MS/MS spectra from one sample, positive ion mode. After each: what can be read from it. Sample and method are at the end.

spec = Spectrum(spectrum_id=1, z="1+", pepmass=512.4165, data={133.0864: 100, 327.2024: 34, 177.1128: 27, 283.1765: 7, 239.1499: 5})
Likely formula C26H54O8 ([M+NH4]+, ion C26H58NO8+). Likely class: Organooxygen compounds. Elutes at 7.1 min.
Structure candidates for C26H54O8 [M+NH4]+, most likely first: Dodecylheptaglycol, CCCCCCCCCCCCOCCOCCOCCOCCOCCOCCOCCO 0.38 | CCCCCCCCCCC(C)OCCOCCOCCOCCOCCOCCOCCO (in silico) 0.04 | CCCCCCCC(CCCC)OCCOCCOCCOCCOCCOCCOCCO 0.04 | other 0.54
Annotated peaks: 133.0864 C6H13O3+ | 177.1128 C8H17O4+ | 239.1499 C10H23O6+ | 283.1765 C12H27O7+ | 327.2024 C14H31O8+

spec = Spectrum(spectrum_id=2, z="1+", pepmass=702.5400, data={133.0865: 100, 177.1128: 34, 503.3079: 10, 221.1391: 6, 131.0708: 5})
Likely formula C35H72O12 ([M+NH4]+, ion C35H76NO12+). Likely class: Organooxygen compounds. Elutes at 7.4 min.
Structure candidates for C35H72O12 [M+NH4]+, most likely first: CCCCCCCCCCCCCOCCOCCOCCOCCOCCOCCOCCOCCOCCOCCOCCO 0.26 | CC(C)CCCCCCCCCCOCCOCCOCCOCCOCCOCCOCCOCCOCCOCCOCCO 0.11 | other 0.63
Annotated peaks: 131.0708 C6H11O3+ | 133.0865 C6H13O3+ | 177.1128 C8H17O4+ | 221.1391 C10H21O5+ | 503.3079 C22H47O12+

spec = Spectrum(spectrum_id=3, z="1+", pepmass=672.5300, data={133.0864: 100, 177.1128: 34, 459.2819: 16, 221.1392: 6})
Likely formula C34H70O11 ([M+NH4]+, ion C34H74NO11+). Likely class: Organooxygen compounds. Elutes at 8.1 min.
Structure candidates for C34H70O11 [M+NH4]+, most likely first: CCCCCCCCCCCCCCOCCOCCOCCOCCOCCOCCOCCOCCOCCOCCO 0.49 | other 0.51
Annotated peaks: 133.0864 C6H13O3+ | 177.1128 C8H17O4+ | 221.1392 C10H21O5+ | 459.2819 C20H43O11+

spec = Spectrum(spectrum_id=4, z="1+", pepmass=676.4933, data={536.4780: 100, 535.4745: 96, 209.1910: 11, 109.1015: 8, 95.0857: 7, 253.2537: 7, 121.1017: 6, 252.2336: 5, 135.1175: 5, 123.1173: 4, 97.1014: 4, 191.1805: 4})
Fragments are those of a phosphatidylethanolamine. Mass fits PE 31:1, C36H70NO8P, as [M+H]+. Elutes at 17.9 min.
Annotated peaks: 95.0857 C7H11+ | 97.1014 C7H13+ | 109.1015 C8H13+ | 121.1017 C9H13+ | 123.1173 C9H15+ | 135.1175 C10H15+ | 191.1805 C14H23+ | 209.1910 C14H25O+ | 252.2336 C16H30NO+ | 253.2537 C17H33O+ | 535.4745 C34H63O4+

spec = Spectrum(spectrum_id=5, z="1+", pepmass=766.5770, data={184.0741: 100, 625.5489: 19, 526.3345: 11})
Lipid: PC O-36:5 (C44H80NO7P, [M+H]+). Elutes at 19.6 min.
Annotated peaks: 184.0741 C5H15NO4P+

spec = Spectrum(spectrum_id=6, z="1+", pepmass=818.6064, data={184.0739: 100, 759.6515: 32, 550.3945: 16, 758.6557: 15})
ether phosphatidylcholine; PC O-40:7; C48H84NO7P; [M+H]+. Elutes at 21.1 min.
Annotated peaks: 184.0739 C5H15NO4P+

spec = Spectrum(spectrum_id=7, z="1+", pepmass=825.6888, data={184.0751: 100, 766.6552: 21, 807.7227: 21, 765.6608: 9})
The ion is best explained as C48H94N2O6P+. Elutes at 22.7 min.

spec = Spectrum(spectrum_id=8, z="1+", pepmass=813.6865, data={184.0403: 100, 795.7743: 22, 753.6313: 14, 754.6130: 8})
Likely formula C47H93N2O6P ([M+H]+, ion C47H94N2O6P+). Likely class: Sphingolipids. Elutes at 23.0 min.
Annotated peaks: 184.0403 C11H6NO2+ | 753.6313 C44H86N2O5P+ | 754.6130 C44H85NO6P+

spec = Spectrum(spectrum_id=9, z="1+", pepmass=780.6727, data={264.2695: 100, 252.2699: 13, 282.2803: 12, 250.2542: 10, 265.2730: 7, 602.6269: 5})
Ion formula C47H90NO7+; adduct and structure open. Likely class: Sphingolipids. Elutes at 24.0 min.
Annotated peaks: 250.2542 C17H32N+ | 252.2699 C17H34N+ | 264.2695 C18H34N+ | 282.2803 C18H36NO+ | 602.6269 C41H80NO+

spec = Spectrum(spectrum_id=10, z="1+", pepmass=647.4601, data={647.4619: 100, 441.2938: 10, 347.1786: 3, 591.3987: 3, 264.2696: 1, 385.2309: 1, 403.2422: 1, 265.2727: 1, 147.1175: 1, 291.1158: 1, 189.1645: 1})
Likely formula C42H63O3P ([M+H]+, ion C42H64O3P+). Likely class: Benzene and substituted derivatives. Elutes at 24.8 min.
Structure candidates for C42H63O3P [M+H]+, most likely first: Irgafos 168, CC(C)(C)c1ccc(OP(Oc2ccc(C(C)(C)C)cc2C(C)(C)C)Oc2ccc(C(C)(C)C)cc2C(C)(C)C)c(C(C)(C)C)c1 0.42 | tris(3,5-ditert-butylphenyl) phosphite, CC(C)(C)c1cc(OP(Oc2cc(C(C)(C)C)cc(C(C)(C)C)c2)Oc2cc(C(C)(C)C)cc(C(C)(C)C)c2)cc(C(C)(C)C)c1 0.03 | other 0.55
Annotated peaks: 147.1175 C11H15+ | 189.1645 C14H21+ | 291.1158 C16H20O3P+ | 347.1786 C20H28O3P+ | 403.2422 C24H36O3P+ | 591.3987 C38H56O3P+ | 647.4619 C42H64O3P+ (precursor)

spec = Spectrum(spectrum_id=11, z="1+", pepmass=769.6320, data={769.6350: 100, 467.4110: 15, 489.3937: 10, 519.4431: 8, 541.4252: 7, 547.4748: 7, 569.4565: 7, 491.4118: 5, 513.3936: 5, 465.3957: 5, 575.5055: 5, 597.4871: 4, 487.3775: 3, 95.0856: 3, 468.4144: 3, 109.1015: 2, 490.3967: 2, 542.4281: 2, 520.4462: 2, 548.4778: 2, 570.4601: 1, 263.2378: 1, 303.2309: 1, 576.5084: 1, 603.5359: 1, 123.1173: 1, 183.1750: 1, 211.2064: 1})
Likely formula C47H86O6 ([M+Na]+, ion C47H86NaO6+). Likely class: Glycerolipids. Elutes at 26.1 min.
Annotated peaks: 95.0856 C7H11+ | 109.1015 C8H13+ | 123.1173 C9H15+ | 183.1750 C12H23O+ | 211.2064 C14H27O+ | 263.2378 C18H31O+ | 303.2309 C18H32NaO2+ | 465.3957 C29H53O4+ | 467.4110 C29H55O4+ | 487.3775 C29H52NaO4+ | 491.4118 C31H55O4+ | 513.3936 C31H54NaO4+ | 519.4431 C33H59O4+ | 541.4252 C33H58NaO4+ | 547.4748 C35H63O4+ | 569.4565 C35H62NaO4+ | 575.5055 C37H67O4+ | 597.4871 C37H66NaO4+ | 769.6350 C47H86NaO6+ (precursor)

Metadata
Mass spectrometer: LTQ Velos ETD
Method: LC-MS/MS lipidomics positive mode
Run type: pooled QC
Project: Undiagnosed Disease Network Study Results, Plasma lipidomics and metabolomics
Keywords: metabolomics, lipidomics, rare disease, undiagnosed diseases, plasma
